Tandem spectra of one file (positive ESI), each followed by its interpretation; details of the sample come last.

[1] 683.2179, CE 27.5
mz 69.0342 abund 1060 <C4H5O+>, mz 79.0549 abund 760 <C6H7+>, mz 81.0341 abund 770 <C5H5O+>, mz 85.0290 abund 1010 <C4H5O2+>, mz 107.0495 abund 1839 <C7H7O+>, mz 127.0391 abund 1490 <C6H7O3+>, mz 145.0647 abund 1110 <C10H9O+>, mz 167.0703 abund 7128 <C9H11O3+>, mz 171.0653 abund 580 <C8H11O4+>, mz 172.0518 abund 880, mz 173.0599 abund 890 <C11H9O2+>, mz 181.0494 abund 8817 <C9H9O4+>, mz 187.0751 abund 830 <C12H11O2+>, mz 201.0546 abund 700 <C12H9O3+>, mz 205.0858 abund 590 <C12H13O3+>, mz 218.0573 abund 1020 <C12H10O4+•>, mz 233.0807 abund 7758 <C13H13O4+>, mz 263.0915 abund 2990 <C14H15O5+>, mz 387.1435 abund 1280, mz 399.1433 abund 1710, mz 417.1541 abund 9999 <C22H25O8+>, mz 665.2059 abund 620
C31H39O17+; most likely C31H38O17 as [M+H]+. No structure assigned. Class: Lignan glycosides.

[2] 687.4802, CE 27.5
mz 55.0550 abund 180 <C4H7+>, mz 67.0550 abund 430 <C5H7+>, mz 67.9376 abund 90, mz 69.0706 abund 130 <C5H9+>, mz 79.0549 abund 280 <C6H7+>, mz 81.0707 abund 320 <C6H9+>, mz 93.0705 abund 180 <C7H9+>, mz 95.0862 abund 170 <C7H11+>, mz 107.0861 abund 120 <C8H11+>, mz 109.1013 abund 180 <C8H13+>, mz 257.3174 abund 100, mz 260.2228 abund 120, mz 319.2258 abund 120 <C18H32NaO3+>, mz 335.2200 abund 440 <C18H32NaO4+>, mz 391.2472 abund 330 <C21H36NaO5+>, mz 465.6646 abund 130, mz 687.4802 abund 9999 <precursor>
C39H68NaO8+; most likely C39H68O8 as [M+Na]+. No structure assigned.

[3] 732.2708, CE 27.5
mz 65.0393 abund 800 <C5H5+>, mz 85.0290 abund 550 <C4H5O2+>, mz 93.0339 abund 290, mz 111.0444 abund 2949 <C6H7O2+>, mz 115.0545 abund 1319 <C9H7+>, mz 125.0599 abund 2680 <C7H9O2+>, mz 137.0597 abund 1780 <C8H9O2+>, mz 143.0493 abund 1080 <C10H7O+>, mz 145.0500 abund 290, mz 153.0546 abund 9999 <C8H9O3+>, mz 160.0519 abund 1660 <C10H8O2+•>, mz 161.0599 abund 320, mz 175.0755 abund 6821 <C11H11O2+>, mz 203.0703 abund 2070 <C12H11O3+>, mz 221.0808 abund 1010 <C12H13O4+>, mz 237.0910 abund 270, mz 265.0856 abund 650 <C17H13O3+>, mz 271.0966 abund 740 <C16H15O4+>, mz 277.0858 abund 450 <C18H13O3+>, mz 297.1120 abund 580 <C18H17O4+>, mz 309.1122 abund 390, mz 327.1230 abund 360
C32H46NO18+; most likely C32H42O18 as [M+NH4]+. No structure assigned. Class: Lignan glycosides.

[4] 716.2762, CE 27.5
mz 81.0342 abund 450 <C5H5O+>, mz 117.0702 abund 220, mz 122.0365 abund 360, mz 131.0494 abund 290, mz 137.0597 abund 9999 <C8H9O2+>, mz 145.0648 abund 240, mz 151.0393 abund 170, mz 153.0545 abund 270, mz 163.0750 abund 190, mz 165.0548 abund 960 <C9H9O3+>, mz 175.0756 abund 580 <C11H11O2+>, mz 187.0753 abund 350, mz 203.0704 abund 470 <C12H11O3+>, mz 205.0860 abund 1520 <C12H13O3+>, mz 249.0910 abund 260, mz 271.0963 abund 360, mz 277.0858 abund 680 <C18H13O3+>, mz 309.1120 abund 1250 <C19H17O4+>, mz 311.1274 abund 250, mz 321.1118 abund 480, mz 339.1226 abund 890 <C20H19O5+>, mz 357.1333 abund 260
C32H46NO17+; most likely C32H42O17 as [M+NH4]+. No structure assigned. Class: Lignan glycosides.

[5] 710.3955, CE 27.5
mz 57.0344 abund 1730 <C3H5O+>, mz 61.0292 abund 1210 <C2H5O2+>, mz 67.0551 abund 3330 <C5H7+>, mz 70.0044 abund 1700, mz 79.0549 abund 3091 <C6H7+>, mz 81.0706 abund 3549 <C6H9+>, mz 91.0548 abund 2030 <C7H7+>, mz 93.0704 abund 4379 <C7H9+>, mz 95.0860 abund 2729 <C7H11+>, mz 105.0704 abund 2759 <C8H9+>, mz 107.0859 abund 3549 <C8H11+>, mz 119.0857 abund 2600 <C9H11+>, mz 121.1016 abund 2270 <C9H13+>, mz 131.0858 abund 1180 <C10H11+>, mz 133.1011 abund 2209 <C10H13+>, mz 135.1166 abund 1689 <C10H15+>, mz 147.1171 abund 1610 <C11H15+>, mz 149.1326 abund 1220 <C11H17+>, mz 159.1170 abund 1250 <C12H15+>, mz 259.2050 abund 2209, mz 277.2159 abund 2430 <C18H29O2+>, mz 351.2532 abund 9999 <C21H35O4+>
C33H60NO15+; most likely C33H56O15 as [M+NH4]+. No structure assigned.

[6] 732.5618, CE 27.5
mz 55.0550 abund 970 <C4H7+>, mz 56.0502 abund 520 <C3H6N+>, mz 57.0706 abund 620 <C4H9+>, mz 60.0453 abund 6108 <C2H6NO+>, mz 67.0550 abund 1260 <C5H7+>, mz 69.0706 abund 1020 <C5H9+>, mz 79.0549 abund 880 <C6H7+>, mz 81.0705 abund 1560 <C6H9+>, mz 83.0862 abund 1120 <C6H11+>, mz 91.0549 abund 920 <C7H7+>, mz 93.0704 abund 690 <C7H9+>, mz 94.0657 abund 600 <C6H8N+>, mz 95.0861 abund 1490 <C7H11+>, mz 107.0857 abund 500 <C8H11+>, mz 109.1017 abund 630 <C8H13+>, mz 262.2528 abund 2749 <C18H32N+>, mz 272.2581 abund 810 <C16H34NO2+>, mz 280.2637 abund 2290 <C18H34NO+>, mz 298.2742 abund 760 <C18H36NO2+>, mz 534.4889 abund 1579 <C34H64NO3+>, mz 552.4991 abund 9999 <C34H66NO4+>, mz 570.5082 abund 2409
C40H78NO10+; most likely C40H77NO10 as [M+H]+. No structure assigned. Class: Sphingolipids.

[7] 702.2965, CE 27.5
mz 85.0290 abund 600 <C4H5O2+>, mz 91.0548 abund 720 <C7H7+>, mz 119.0494 abund 670 <C8H7O+>, mz 129.0700 abund 540 <C10H9+>, mz 137.0597 abund 3210 <C8H9O2+>, mz 149.0599 abund 590 <C9H9O2+>, mz 151.0754 abund 4309 <C9H11O2+>, mz 161.0597 abund 520 <C10H9O2+>, mz 163.0753 abund 1150 <C10H11O2+>, mz 167.0854 abund 460 <C13H11+>, mz 177.0910 abund 580 <C11H13O2+>, mz 189.0910 abund 1440 <C12H13O2+>, mz 195.0806 abund 840 <C14H11O+>, mz 223.0754 abund 450 <C15H11O2+>, mz 227.1066 abund 1429 <C15H15O2+>, mz 253.0863 abund 520 <C16H13O3+>, mz 253.1225 abund 730 <C17H17O2+>, mz 255.1017 abund 1350 <C16H15O3+>, mz 285.1122 abund 940 <C17H17O4+>, mz 287.1277 abund 2320 <C17H19O4+>, mz 313.1432 abund 1780 <C19H21O4+>, mz 331.1538 abund 9999 <C19H23O5+>
C32H48NO16+; most likely C32H44O16 as [M+NH4]+. No structure assigned. Class: 2-arylbenzofuran flavonoids.

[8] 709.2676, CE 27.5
mz 69.0344 abund 60, mz 70.0659 abund 140, mz 83.9644 abund 50, mz 85.0292 abund 120 <C4H5O2+>, mz 97.0292 abund 70 <C5H5O2+>, mz 98.9761 abund 90, mz 110.0715 abund 60, mz 116.9868 abund 60, mz 137.0600 abund 180 <C8H9O2+>, mz 159.0417 abund 1120 <C8H8NaO2+>, mz 185.0424 abund 120 <C6H10NaO5+>, mz 322.1034 abund 180 <C14H19NaO7+•>, mz 385.1647 abund 310 <C22H25O6+>, mz 387.1213 abund 60, mz 393.1534 abund 70 <C18H26NaO8+>, mz 461.1700 abund 80, mz 531.1838 abund 140 <C25H32NaO11+>, mz 546.2038 abund 70, mz 547.2152 abund 1689 <C26H36NaO11+>, mz 567.3797 abund 60, mz 570.5112 abund 60, mz 709.2676 abund 9999 <precursor>
C32H46NaO16+; most likely C32H46O16 as [M+Na]+. No structure assigned. Class: Lignan glycosides.
Candidates for C32H46O16 [M+Na]+, with the chance of each: COc1cc(CC(CO)C(CO)Cc2ccc(OC3OC(CO)C(O)C(O)C3O)c(OC)c2)ccc1OC1OC(CO)C(O)C(O)C1O (in silico): 0.16 | Secoisolariciresinol diglucoside, COc1cc(CC(COC2OC(CO)C(O)C(O)C2O)C(COC2OC(CO)C(O)C(O)C2O)Cc2ccc(O)c(OC)c2)ccc1O: 0.05 | none of these: 0.79

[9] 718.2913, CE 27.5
mz 129.0701 abund 1360 <C10H9+>, mz 131.0492 abund 1000 <C9H7O+>, mz 137.0597 abund 9999 <C8H9O2+>, mz 153.0546 abund 740 <C8H9O3+>, mz 157.0648 abund 1560 <C11H9O+>, mz 160.0516 abund 570, mz 163.0754 abund 680 <C10H11O2+>, mz 172.0518 abund 470, mz 174.0677 abund 640, mz 175.0754 abund 3820 <C11H11O2+>, mz 187.0754 abund 4470 <C12H11O2+>, mz 189.0911 abund 2710 <C12H13O2+>, mz 205.0860 abund 630 <C12H13O3+>, mz 217.0860 abund 1150 <C13H13O3+>, mz 263.1070 abund 410 <C18H15O2+>, mz 270.0890 abund 520, mz 279.1013 abund 820 <C18H15O3+>, mz 291.1017 abund 1210 <C19H15O3+>, mz 311.1277 abund 1980 <C19H19O4+>, mz 323.1278 abund 2099 <C20H19O4+>, mz 329.1385 abund 440 <C19H21O5+>, mz 341.1383 abund 4240 <C20H21O5+>
C32H48NO17+; most likely C32H44O17 as [M+NH4]+. No structure assigned. Class: Lignan glycosides.

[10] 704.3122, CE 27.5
mz 85.0290 abund 560 <C4H5O2+>, mz 94.0418 abund 200, mz 97.0289 abund 160, mz 103.0546 abund 560 <C8H7+>, mz 105.0703 abund 300, mz 121.0649 abund 290, mz 122.0365 abund 510, mz 131.0492 abund 810 <C9H7O+>, mz 133.0649 abund 1670 <C9H9O+>, mz 135.0805 abund 570 <C9H11O+>, mz 137.0597 abund 9999 <C8H9O2+>, mz 145.0648 abund 390, mz 151.0754 abund 610 <C9H11O2+>, mz 163.0753 abund 2800 <C10H11O2+>, mz 171.0803 abund 220, mz 175.0755 abund 210, mz 189.0909 abund 360, mz 203.1065 abund 540 <C13H15O2+>, mz 263.1063 abund 200, mz 295.1328 abund 1620 <C19H19O3+>, mz 327.1589 abund 3320 <C20H23O4+>, mz 345.1700 abund 480 <C20H25O5+>
C32H50NO16+; most likely C32H46O16 as [M+NH4]+. No structure assigned. Class: Lignan glycosides.
Candidates for C32H46O16 [M+NH4]+, with the chance of each: Secoisolariciresinol diglucoside, COc1cc(CC(COC2OC(CO)C(O)C(O)C2O)C(COC2OC(CO)C(O)C(O)C2O)Cc2ccc(O)c(OC)c2)ccc1O: 0.30 | COc1cc(CC(C)(OC2OC(CO)C(O)C(O)C2O)C(C)(Cc2ccc(O)c(OC)c2)OC2OC(CO)C(O)C(O)C2O)ccc1O: 0.05 | none of these: 0.65

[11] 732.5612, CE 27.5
mz 55.0552 abund 770 <C4H7+>, mz 56.0502 abund 470 <C3H6N+>, mz 60.0452 abund 6240 <C2H6NO+>, mz 67.0550 abund 1280 <C5H7+>, mz 69.0708 abund 930 <C5H9+>, mz 79.0549 abund 670 <C6H7+>, mz 81.0706 abund 1300 <C6H9+>, mz 83.0861 abund 560 <C6H11+>, mz 91.0546 abund 670 <C7H7+>, mz 93.0703 abund 810 <C7H9+>, mz 95.0860 abund 1130 <C7H11+>, mz 105.0702 abund 750 <C8H9+>, mz 109.1014 abund 510 <C8H13+>, mz 133.1011 abund 450 <C10H13+>, mz 262.2530 abund 3181 <C18H32N+>, mz 263.2375 abund 460 <C18H31O+>, mz 272.2573 abund 570, mz 280.2632 abund 1990 <C18H34NO+>, mz 298.2731 abund 790, mz 534.4869 abund 1310, mz 552.4984 abund 9999 <C34H66NO4+>, mz 570.5087 abund 2729
C40H78NO10+; most likely C40H77NO10 as [M+H]+. No structure assigned. Class: Sphingolipids.

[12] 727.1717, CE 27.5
mz 53.0395 abund 140, mz 55.0187 abund 170, mz 69.0343 abund 700 <C4H5O+>, mz 81.0341 abund 690 <C5H5O+>, mz 85.0290 abund 1520 <C4H5O2+>, mz 87.0082 abund 510 <C3H3O3+>, mz 97.0289 abund 510 <C5H5O2+>, mz 99.0445 abund 270, mz 105.0186 abund 430 <C3H5O4+>, mz 109.0287 abund 720 <C6H5O2+>, mz 127.0391 abund 1060 <C6H7O3+>, mz 145.0495 abund 390, mz 153.0183 abund 520 <C7H5O4+>, mz 159.0288 abund 410 <C6H7O5+>, mz 229.0494 abund 240, mz 231.0498 abund 200, mz 257.0439 abund 200, mz 274.0472 abund 400, mz 285.0393 abund 370, mz 302.0421 abund 1110 <C15H10O7+•>, mz 317.0654 abund 9999 <C16H13O7+>, mz 479.1191 abund 150
The ion is C31H35O20+. Class: Flavonoids.

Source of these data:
Organism listed for the study: Taraxacum mongolicum
MS platform: Q Exactive
Dataset: Reference metabolome of Taraxacum mongolicum, several tissues, redundant spectra removed
